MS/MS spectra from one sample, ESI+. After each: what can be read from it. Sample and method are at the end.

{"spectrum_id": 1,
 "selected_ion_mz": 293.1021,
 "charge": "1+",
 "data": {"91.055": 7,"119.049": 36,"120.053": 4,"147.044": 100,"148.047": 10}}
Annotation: Ion formula C15H17O6+; adduct and structure open. Class: Cinnamic acids and derivatives. Observed at 264 s.
Peaks:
- 147.044 = C9H7O2+
- 119.049 = C8H7O+
- 91.055 = C7H7+

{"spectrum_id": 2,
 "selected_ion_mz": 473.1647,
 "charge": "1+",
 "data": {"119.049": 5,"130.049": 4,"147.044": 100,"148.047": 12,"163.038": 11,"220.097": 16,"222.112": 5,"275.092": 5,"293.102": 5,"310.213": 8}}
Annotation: Ion C21H29O12+, likely [M+H]+ of C21H28O12; structure open. Observed at 265 s.
Peaks:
- 293.102 = C15H17O6+
- 275.092 = C15H15O5+
- 163.038 = C9H7O3+
- 147.044 = C9H7O2+
- 119.049 = C8H7O+
Candidates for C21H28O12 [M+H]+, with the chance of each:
- CC1OC(OCC2OC(O)C(O)C(O)C2O)C(O)C(O)C1OC(=O)C=Cc1ccc(O)cc1 (in silico), p=7%
- CC1OC(OCC2OC(O)C(O)C(O)C2O)C(OC(=O)C=Cc2ccc(O)cc2)C(O)C1O (in silico), p=4%
- not listed, p=89%

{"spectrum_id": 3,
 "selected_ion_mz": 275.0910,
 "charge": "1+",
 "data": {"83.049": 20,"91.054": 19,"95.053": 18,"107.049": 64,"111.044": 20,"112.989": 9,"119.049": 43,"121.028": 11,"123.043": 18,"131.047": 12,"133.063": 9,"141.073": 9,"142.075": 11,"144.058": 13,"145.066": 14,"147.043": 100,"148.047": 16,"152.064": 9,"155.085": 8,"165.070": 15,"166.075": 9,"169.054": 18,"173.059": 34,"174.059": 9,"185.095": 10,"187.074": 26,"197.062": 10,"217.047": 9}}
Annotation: Ion formula C15H15O5+; adduct and structure open. Observed at 275 s.
Peaks:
- 187.074 = C12H11O2+
- 185.095 = C13H13O+
- 173.059 = C11H9O2+
- 165.070 = C13H9+
- 155.085 = C12H11+
- 147.043 = C9H7O2+
- 145.066 = C10H9O+
- 133.063 = C9H9O+
- 123.043 = C7H7O2+
- 121.028 = C7H5O2+
- 119.049 = C8H7O+
- 111.044 = C6H7O2+
- 107.049 = C7H7O+
- 91.054 = C7H7+
- 83.049 = C5H7O+

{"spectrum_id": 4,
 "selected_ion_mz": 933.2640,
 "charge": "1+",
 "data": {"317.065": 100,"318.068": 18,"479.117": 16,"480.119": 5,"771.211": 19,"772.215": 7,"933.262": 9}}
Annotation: [M]+ of Petunidin-3-coumaroyl rutinoside-5-glucoside (C43H49O23); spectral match. COc1cc(-c2[o+]c3cc(O)cc(OC4OC(CO)C(O)C(O)C4O)c3cc2OC2OC(COC3OC(C)C(OC(=O)C=Cc4ccc(O)cc4)C(O)C3O)C(O)C(O)C2O)cc(O)c1O Stereochemistry is not determined. (Flavonoids). Observed at 277 s.
Peaks:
- 933.262 = C43H49O23+ precursor
- 771.211 = C37H39O18+
- 479.117 = C22H23O12+
- 317.065 = C16H13O7+

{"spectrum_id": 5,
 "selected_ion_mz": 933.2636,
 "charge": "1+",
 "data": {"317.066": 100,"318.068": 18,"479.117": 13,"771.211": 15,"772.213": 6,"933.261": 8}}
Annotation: [M]+ of Petunidin-3-coumaroyl rutinoside-5-glucoside (C43H49O23); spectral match. COc1cc(-c2[o+]c3cc(O)cc(OC4OC(CO)C(O)C(O)C4O)c3cc2OC2OC(COC3OC(C)C(OC(=O)C=Cc4ccc(O)cc4)C(O)C3O)C(O)C(O)C2O)cc(O)c1O Regioisomers cannot be ruled out by MS2. Class: Flavonoids. Observed at 277 s.
Peaks:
- 933.261 = C43H49O23+ precursor
- 771.211 = C37H39O18+
- 479.117 = C22H23O12+
- 317.066 = C16H13O7+

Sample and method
Organism or sample type: Solanum tuberosum
Instrument: maXis Impact
Flesh color: Purple
Method: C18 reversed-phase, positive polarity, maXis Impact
Treatment: Steamed
Strain: All Blue
Material: potato tuber
Study: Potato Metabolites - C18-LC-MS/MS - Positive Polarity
